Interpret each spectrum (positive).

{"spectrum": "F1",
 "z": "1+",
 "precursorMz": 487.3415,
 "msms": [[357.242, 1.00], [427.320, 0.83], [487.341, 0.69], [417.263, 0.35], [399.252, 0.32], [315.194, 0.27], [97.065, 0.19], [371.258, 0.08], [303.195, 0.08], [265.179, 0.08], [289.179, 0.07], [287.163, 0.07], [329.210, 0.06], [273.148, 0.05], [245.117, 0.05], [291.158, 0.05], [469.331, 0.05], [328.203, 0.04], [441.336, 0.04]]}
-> The ion is C30H47O5+. tR 5.7 min.
Peak formulas, by exact mass: m/z 487.341 C30H47O5+ precursor; m/z 469.331 C30H45O4+ (H2O lost); m/z 441.336 C29H45O3+ (CH2O2 lost); m/z 427.320 C28H43O3+ (C2H4O2 lost); m/z 417.263 C25H37O5+ (C5H10 lost); m/z 399.252 C25H35O4+ (C5H12O lost); m/z 371.258 C24H35O3+; m/z 357.242 C23H33O3+; m/z 329.210 C21H29O3+; m/z 315.194 C20H27O3+; m/z 303.195 C19H27O3+; m/z 291.158 C17H23O4+; m/z 289.179 C18H25O3+; m/z 287.163 C18H23O3+; m/z 273.148 C17H21O3+; m/z 265.179 C16H25O3+; m/z 245.117 C15H17O3+; m/z 97.065 C6H9O+

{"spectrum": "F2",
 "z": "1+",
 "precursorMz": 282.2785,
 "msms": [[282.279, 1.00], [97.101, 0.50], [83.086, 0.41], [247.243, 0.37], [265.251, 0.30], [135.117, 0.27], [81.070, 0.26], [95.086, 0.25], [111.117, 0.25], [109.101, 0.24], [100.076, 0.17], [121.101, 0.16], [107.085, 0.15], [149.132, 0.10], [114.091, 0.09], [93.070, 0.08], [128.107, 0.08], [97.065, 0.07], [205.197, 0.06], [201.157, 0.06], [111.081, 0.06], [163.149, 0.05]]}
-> [M+H]+ of C18H35NO. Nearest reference: FA 18:1 amide; the fit is partial. Double-bond position and branching are not determined. Compound class: fatty acid amide. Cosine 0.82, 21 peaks. tR 5.7 min.
Peak formulas, by exact mass: m/z 282.279 C18H36NO+ precursor; m/z 265.251 C18H33O+ (NH3 lost); m/z 247.243 C18H31+ (H2O + NH3 lost); m/z 149.132 C11H17+; m/z 135.117 C10H15+; m/z 128.107 C7H14NO+; m/z 121.101 C9H13+; m/z 114.091 C6H12NO+; m/z 111.117 C8H15+; m/z 109.101 C8H13+; m/z 107.085 C8H11+; m/z 100.076 C5H10NO+; m/z 97.101 C7H13+; m/z 95.086 C7H11+; m/z 93.070 C7H9+; m/z 83.086 C6H11+; m/z 81.070 C6H9+

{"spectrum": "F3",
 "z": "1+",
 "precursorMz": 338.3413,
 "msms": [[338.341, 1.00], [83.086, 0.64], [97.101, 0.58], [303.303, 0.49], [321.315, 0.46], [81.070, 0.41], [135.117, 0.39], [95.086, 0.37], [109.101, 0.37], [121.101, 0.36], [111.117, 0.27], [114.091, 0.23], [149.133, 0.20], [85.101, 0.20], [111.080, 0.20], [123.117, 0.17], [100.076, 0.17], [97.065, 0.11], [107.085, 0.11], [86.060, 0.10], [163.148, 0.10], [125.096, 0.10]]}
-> The ion is C22H44NO+. Likely class: Fatty Acyls. tR 5.8 min.
Peak formulas, by exact mass: m/z 338.341 C22H44NO+ precursor; m/z 321.315 C22H41O+ (NH3 lost); m/z 303.303 C22H39+ (H2O + NH3 lost); m/z 163.148 C12H19+; m/z 149.133 C11H17+; m/z 135.117 C10H15+; m/z 125.096 C8H13O+; m/z 123.117 C9H15+; m/z 121.101 C9H13+; m/z 114.091 C6H12NO+; m/z 111.117 C8H15+; m/z 111.080 C7H11O+; m/z 109.101 C8H13+; m/z 107.085 C8H11+; m/z 100.076 C5H10NO+; m/z 97.101 C7H13+; m/z 97.065 C6H9O+; m/z 95.086 C7H11+; m/z 86.060 C4H8NO+; m/z 85.101 C6H13+; m/z 83.086 C6H11+; m/z 81.070 C6H9+

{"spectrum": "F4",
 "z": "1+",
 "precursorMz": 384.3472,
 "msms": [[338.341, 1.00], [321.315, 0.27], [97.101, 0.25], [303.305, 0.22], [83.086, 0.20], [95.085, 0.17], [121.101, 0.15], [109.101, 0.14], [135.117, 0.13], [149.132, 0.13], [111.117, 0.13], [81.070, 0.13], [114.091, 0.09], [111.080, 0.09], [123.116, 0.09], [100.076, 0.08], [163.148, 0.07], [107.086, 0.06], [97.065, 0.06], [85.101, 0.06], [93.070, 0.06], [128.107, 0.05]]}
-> Ion C23H46NO3+, likely [M+H]+ of C23H45NO3; structure open. tR 5.8 min.
Ranked candidates for C23H45NO3 [M+H]+: 23-amino-23-oxotricosanoic acid, NC(=O)CCCCCCCCCCCCCCCCCCCCCC(=O)O 0.14; other 0.86
Peak formulas, by exact mass: m/z 338.341 C22H44NO+ (CH2O2 lost); m/z 321.315 C22H41O+ (CH5NO2 lost); m/z 303.305 C22H39+ (CH7NO3 lost); m/z 163.148 C12H19+; m/z 149.132 C11H17+; m/z 135.117 C10H15+; m/z 128.107 C7H14NO+; m/z 123.116 C9H15+; m/z 121.101 C9H13+; m/z 114.091 C6H12NO+; m/z 111.117 C8H15+; m/z 111.080 C7H11O+; m/z 109.101 C8H13+; m/z 107.086 C8H11+; m/z 100.076 C5H10NO+; m/z 97.101 C7H13+; m/z 97.065 C6H9O+; m/z 95.085 C7H11+; m/z 93.070 C7H9+; m/z 85.101 C6H13+; m/z 83.086 C6H11+; m/z 81.070 C6H9+

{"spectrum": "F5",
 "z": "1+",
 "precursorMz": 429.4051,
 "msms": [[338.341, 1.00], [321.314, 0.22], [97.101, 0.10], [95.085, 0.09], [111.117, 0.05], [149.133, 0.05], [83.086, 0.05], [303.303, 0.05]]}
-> The ion is C25H53N2O3+. tR 5.8 min.
Peak formulas, by exact mass: m/z 338.341 C22H44NO+ (C3H9NO2 lost); m/z 321.314 C22H41O+; m/z 149.133 C11H17+; m/z 111.117 C8H15+; m/z 97.101 C7H13+; m/z 95.085 C7H11+; m/z 83.086 C6H11+

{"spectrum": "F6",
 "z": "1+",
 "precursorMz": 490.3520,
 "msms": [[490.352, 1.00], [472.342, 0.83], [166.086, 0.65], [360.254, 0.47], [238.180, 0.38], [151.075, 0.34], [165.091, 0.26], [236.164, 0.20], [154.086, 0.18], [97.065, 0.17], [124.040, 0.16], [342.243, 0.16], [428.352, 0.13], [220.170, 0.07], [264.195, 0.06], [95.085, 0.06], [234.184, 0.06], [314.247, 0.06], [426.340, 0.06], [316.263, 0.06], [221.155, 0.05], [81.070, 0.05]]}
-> Ion formula probably C29H48NO5+. tR 5.9 min.
Peak formulas, by exact mass: m/z 490.352 C29H48NO5+ precursor; m/z 472.342 C29H46NO4+ (H2O lost); m/z 428.352 C28H46NO2+ (CH2O3 lost); m/z 360.254 C22H34NO3+; m/z 342.243 C22H32NO2+; m/z 316.263 C21H34NO+; m/z 314.247 C21H32NO+; m/z 264.195 C16H26NO2+; m/z 238.180 C14H24NO2+; m/z 236.164 C14H22NO2+; m/z 234.184 C15H24NO+; m/z 220.170 C14H22NO+; m/z 166.086 C9H12NO2+; m/z 165.091 C10H13O2+; m/z 154.086 C8H12NO2+; m/z 151.075 C9H11O2+; m/z 124.040 C6H6NO2+; m/z 97.065 C6H9O+; m/z 95.085 C7H11+; m/z 81.070 C6H9+

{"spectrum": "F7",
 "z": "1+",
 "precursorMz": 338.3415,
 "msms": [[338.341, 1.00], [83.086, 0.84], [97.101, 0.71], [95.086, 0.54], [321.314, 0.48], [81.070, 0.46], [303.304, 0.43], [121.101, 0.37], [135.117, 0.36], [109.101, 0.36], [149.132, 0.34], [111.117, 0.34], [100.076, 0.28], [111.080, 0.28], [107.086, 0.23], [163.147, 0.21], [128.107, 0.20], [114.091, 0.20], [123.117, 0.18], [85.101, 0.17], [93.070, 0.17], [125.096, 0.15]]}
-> The ion is C22H44NO+. Likely class: Fatty Acyls. Possibly formed in the source. tR 6.2 min.
Peak formulas, by exact mass: m/z 338.341 C22H44NO+ precursor; m/z 321.314 C22H41O+ (NH3 lost); m/z 303.304 C22H39+ (H2O + NH3 lost); m/z 163.147 C12H19+; m/z 149.132 C11H17+; m/z 135.117 C10H15+; m/z 128.107 C7H14NO+; m/z 125.096 C8H13O+; m/z 123.117 C9H15+; m/z 121.101 C9H13+; m/z 114.091 C6H12NO+; m/z 111.117 C8H15+; m/z 111.080 C7H11O+; m/z 109.101 C8H13+; m/z 107.086 C8H11+; m/z 100.076 C5H10NO+; m/z 97.101 C7H13+; m/z 95.086 C7H11+; m/z 93.070 C7H9+; m/z 85.101 C6H13+; m/z 83.086 C6H11+; m/z 81.070 C6H9+

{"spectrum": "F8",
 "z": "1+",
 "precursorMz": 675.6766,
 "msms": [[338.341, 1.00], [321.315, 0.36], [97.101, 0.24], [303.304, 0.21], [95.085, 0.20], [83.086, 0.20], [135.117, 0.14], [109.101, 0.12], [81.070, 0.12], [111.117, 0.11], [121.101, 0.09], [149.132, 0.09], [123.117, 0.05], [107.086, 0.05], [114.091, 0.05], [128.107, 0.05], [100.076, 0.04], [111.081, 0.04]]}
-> The ion is C44H87N2O2+. Likely class: Fatty Acyls. tR 6.2 min.
Peak formulas, by exact mass: m/z 338.341 C22H44NO+; m/z 321.315 C22H41O+; m/z 303.304 C22H39+; m/z 149.132 C11H17+; m/z 135.117 C10H15+; m/z 128.107 C7H14NO+; m/z 123.117 C9H15+; m/z 121.101 C9H13+; m/z 114.091 C6H12NO+; m/z 111.117 C8H15+; m/z 111.081 C7H11O+; m/z 109.101 C8H13+; m/z 107.086 C8H11+; m/z 100.076 C5H10NO+; m/z 97.101 C7H13+; m/z 95.085 C7H11+; m/z 83.086 C6H11+; m/z 81.070 C6H9+

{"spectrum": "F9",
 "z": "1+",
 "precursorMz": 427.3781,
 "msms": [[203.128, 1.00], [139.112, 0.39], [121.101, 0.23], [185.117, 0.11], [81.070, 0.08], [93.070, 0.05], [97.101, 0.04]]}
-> Ion C26H51O4+, likely [M+H]+ of C26H50O4; structure open. Likely class: Fatty Acyls. tR 6.4 min.
Ranked candidates for C26H50O4 [M+H]+: bis (2ethylhexyl) sebacate, CCCCC(CC)COC(=O)CCCCCCCCC(=O)OCC(CC)CCCC 0.23; Dioctyl sebacate, CCCCCCCCOC(=O)CCCCCCCCC(=O)OCCCCCCCC 0.09; 10-O-(2-ethylhexyl) 1-O-octyl decanedioate, CCCCCCCCOC(=O)CCCCCCCCC(=O)OCC(CC)CCCC 0.05; bis(6-methylheptyl) decanedioate, CC(C)CCCCCOC(=O)CCCCCCCCC(=O)OCCCCCC(C)C 0.04; other 0.59
Peak formulas, by exact mass: m/z 203.128 C10H19O4+; m/z 185.117 C10H17O3+; m/z 139.112 C9H15O+; m/z 121.101 C9H13+; m/z 97.101 C7H13+; m/z 93.070 C7H9+; m/z 81.070 C6H9+

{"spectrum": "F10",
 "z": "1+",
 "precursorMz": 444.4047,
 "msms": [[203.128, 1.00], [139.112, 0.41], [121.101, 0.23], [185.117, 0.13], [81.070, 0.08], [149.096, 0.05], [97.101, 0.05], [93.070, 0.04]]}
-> The ion is C26H54NO4+. Likely class: Fatty Acyls. tR 6.4 min.
Peak formulas, by exact mass: m/z 203.128 C10H19O4+; m/z 185.117 C10H17O3+; m/z 149.096 C10H13O+; m/z 139.112 C9H15O+; m/z 121.101 C9H13+; m/z 97.101 C7H13+; m/z 93.070 C7H9+; m/z 81.070 C6H9+

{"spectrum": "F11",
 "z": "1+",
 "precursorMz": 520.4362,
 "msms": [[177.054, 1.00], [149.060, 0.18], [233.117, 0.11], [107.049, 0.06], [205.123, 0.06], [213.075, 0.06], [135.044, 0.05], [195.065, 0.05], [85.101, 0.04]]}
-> Ion C32H58NO4+, likely [M+NH4]+ of C32H54O4; structure open. tR 6.9 min.
Peak formulas, by exact mass: m/z 233.117 C14H17O3+; m/z 205.123 C13H17O2+; m/z 195.065 C10H11O4+; m/z 177.054 C10H9O3+; m/z 149.060 C9H9O2+; m/z 135.044 C8H7O2+; m/z 107.049 C7H7O+; m/z 85.101 C6H13+

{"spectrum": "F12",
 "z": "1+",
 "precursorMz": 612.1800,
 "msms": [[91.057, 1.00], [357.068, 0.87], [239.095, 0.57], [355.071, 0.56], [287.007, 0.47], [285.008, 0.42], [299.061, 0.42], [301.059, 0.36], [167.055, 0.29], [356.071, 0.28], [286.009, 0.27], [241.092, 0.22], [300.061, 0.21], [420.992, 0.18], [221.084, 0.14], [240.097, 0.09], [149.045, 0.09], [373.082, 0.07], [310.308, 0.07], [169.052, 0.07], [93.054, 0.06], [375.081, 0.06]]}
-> No annotation. tR 7.3 min.

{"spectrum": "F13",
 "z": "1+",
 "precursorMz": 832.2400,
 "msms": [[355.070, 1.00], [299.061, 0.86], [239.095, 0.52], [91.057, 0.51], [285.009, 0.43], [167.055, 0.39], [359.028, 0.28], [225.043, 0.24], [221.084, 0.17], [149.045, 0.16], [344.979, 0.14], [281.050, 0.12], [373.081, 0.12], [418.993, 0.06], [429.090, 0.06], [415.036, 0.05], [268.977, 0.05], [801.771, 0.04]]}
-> Not annotated. tR 7.6 min.

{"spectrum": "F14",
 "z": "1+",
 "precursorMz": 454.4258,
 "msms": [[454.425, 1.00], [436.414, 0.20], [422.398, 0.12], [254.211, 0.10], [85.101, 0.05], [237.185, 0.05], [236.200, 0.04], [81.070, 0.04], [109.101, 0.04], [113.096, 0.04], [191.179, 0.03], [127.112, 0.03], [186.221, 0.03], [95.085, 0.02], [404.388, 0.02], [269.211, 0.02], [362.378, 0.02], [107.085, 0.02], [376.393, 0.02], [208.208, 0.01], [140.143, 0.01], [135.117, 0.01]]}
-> Ion C28H56NO3+, likely [M+H]+ of C28H55NO3; structure open. tR 7.7 min.
Peak formulas, by exact mass: m/z 454.425 C28H56NO3+ precursor; m/z 436.414 C28H54NO2+ (H2O lost); m/z 422.398 C27H52NO2+ (CH4O lost); m/z 404.388 C27H50NO+ (CH6O2 lost); m/z 376.393 C26H50N+ (C2H6O3 lost); m/z 362.378 C25H48N+ (C3H8O3 lost); m/z 269.211 C16H29O3+; m/z 254.211 C15H28NO2+; m/z 237.185 C15H25O2+; m/z 236.200 C15H26NO+; m/z 191.179 C14H23+; m/z 186.221 C12H28N+; m/z 140.143 C9H18N+; m/z 135.117 C10H15+; m/z 127.112 C8H15O+; m/z 113.096 C7H13O+; m/z 109.101 C8H13+; m/z 107.085 C8H11+; m/z 95.085 C7H11+; m/z 85.101 C6H13+; m/z 81.070 C6H9+

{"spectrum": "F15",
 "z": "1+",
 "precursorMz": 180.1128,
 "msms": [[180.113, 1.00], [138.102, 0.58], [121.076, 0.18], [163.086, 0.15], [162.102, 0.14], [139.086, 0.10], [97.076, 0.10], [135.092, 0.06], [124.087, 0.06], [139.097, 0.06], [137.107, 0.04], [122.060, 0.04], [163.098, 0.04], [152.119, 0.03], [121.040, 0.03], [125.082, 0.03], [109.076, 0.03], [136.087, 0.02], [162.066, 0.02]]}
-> Ion C9H14N3O+, likely [M+H]+ of C9H13N3O; structure open. tR 7.7 min.
Peak formulas, by exact mass: m/z 180.113 C9H14N3O+ precursor; m/z 163.086 C9H11N2O+ (NH3 lost); m/z 162.102 C9H12N3+ (H2O lost); m/z 152.119 C8H14N3+ (CO lost); m/z 139.086 C7H11N2O+ (C2H3N lost); m/z 138.102 C7H12N3+ (C2H2O lost); m/z 137.107 C8H13N2+ (HNCO lost); m/z 136.087 C7H10N3+ (C2H4O lost); m/z 135.092 C8H11N2+ (CH3NO lost); m/z 124.087 C6H10N3+ (C3H4O lost); m/z 122.060 C7H8NO+ (C2H6N2 lost); m/z 121.076 C7H9N2+ (C2H5NO lost); m/z 121.040 C6H5N2O+ (C3H9N lost); m/z 109.076 C6H9N2+ (C3H5NO lost); m/z 97.076 C5H9N2+ (C4H5NO lost)

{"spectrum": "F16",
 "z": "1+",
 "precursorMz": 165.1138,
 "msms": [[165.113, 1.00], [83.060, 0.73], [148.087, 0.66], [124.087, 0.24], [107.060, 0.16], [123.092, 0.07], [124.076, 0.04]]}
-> The ion is C8H13N4+. tR 7.7 min.
Peak formulas, by exact mass: m/z 165.113 C8H13N4+ precursor; m/z 148.087 C8H10N3+ (NH3 lost); m/z 124.087 C6H10N3+ (C2H3N lost); m/z 123.092 C7H11N2+ (CH2N2 lost); m/z 107.060 C6H7N2+ (C2H6N2 lost); m/z 83.060 C4H7N2+ (C4H6N2 lost)

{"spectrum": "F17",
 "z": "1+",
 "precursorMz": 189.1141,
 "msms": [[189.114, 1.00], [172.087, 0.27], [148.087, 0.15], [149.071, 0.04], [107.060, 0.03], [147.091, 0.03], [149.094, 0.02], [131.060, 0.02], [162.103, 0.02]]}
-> The ion is C10H13N4+. tR 7.7 min.
Peak formulas, by exact mass: m/z 189.114 C10H13N4+ precursor; m/z 172.087 C10H10N3+ (NH3 lost); m/z 162.103 C9H12N3+ (HCN lost); m/z 148.087 C8H10N3+ (C2H3N lost); m/z 147.091 C9H11N2+ (CH2N2 lost); m/z 131.060 C8H7N2+ (C2H6N2 lost); m/z 107.060 C6H7N2+ (C4H6N2 lost)

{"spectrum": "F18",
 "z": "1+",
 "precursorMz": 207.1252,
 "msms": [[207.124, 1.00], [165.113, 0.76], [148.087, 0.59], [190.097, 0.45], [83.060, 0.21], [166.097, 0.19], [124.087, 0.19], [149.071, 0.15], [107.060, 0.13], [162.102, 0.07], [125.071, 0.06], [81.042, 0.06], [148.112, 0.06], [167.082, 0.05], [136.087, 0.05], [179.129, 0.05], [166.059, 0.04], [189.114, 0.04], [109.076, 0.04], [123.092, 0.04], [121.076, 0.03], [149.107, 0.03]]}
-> The ion is C10H15N4O+. tR 7.7 min.
Peak formulas, by exact mass: m/z 207.124 C10H15N4O+ precursor; m/z 190.097 C10H12N3O+ (NH3 lost); m/z 179.129 C9H15N4+ (CO lost); m/z 166.097 C8H12N3O+ (C2H3N lost); m/z 165.113 C8H13N4+ (C2H2O lost); m/z 162.102 C9H12N3+ (CH3NO lost); m/z 149.107 C9H13N2+ (CH2N2O lost); m/z 149.071 C8H9N2O+ (C2H6N2 lost); m/z 148.087 C8H10N3+ (C2H5NO lost); m/z 136.087 C7H10N3+ (C3H5NO lost); m/z 125.071 C6H9N2O+ (C4H6N2 lost); m/z 124.087 C6H10N3+ (C4H5NO lost); m/z 123.092 C7H11N2+ (C3H4N2O lost); m/z 121.076 C7H9N2+ (C3H6N2O lost); m/z 109.076 C6H9N2+ (C4H6N2O lost); m/z 107.060 C6H7N2+; m/z 83.060 C4H7N2+

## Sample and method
Organism or sample type: Pseudomonas
Instrument: Q Exactive
Preparation in this study: Crude Pseudomonas extract fractionated by SPE (20-100%) and numbered chromatographic fractions; LC-MS/MS on a Q Exactive.
Fraction: 14
Project: Fractions Pseudomonas
Tags: Bioactivity guided fractionation
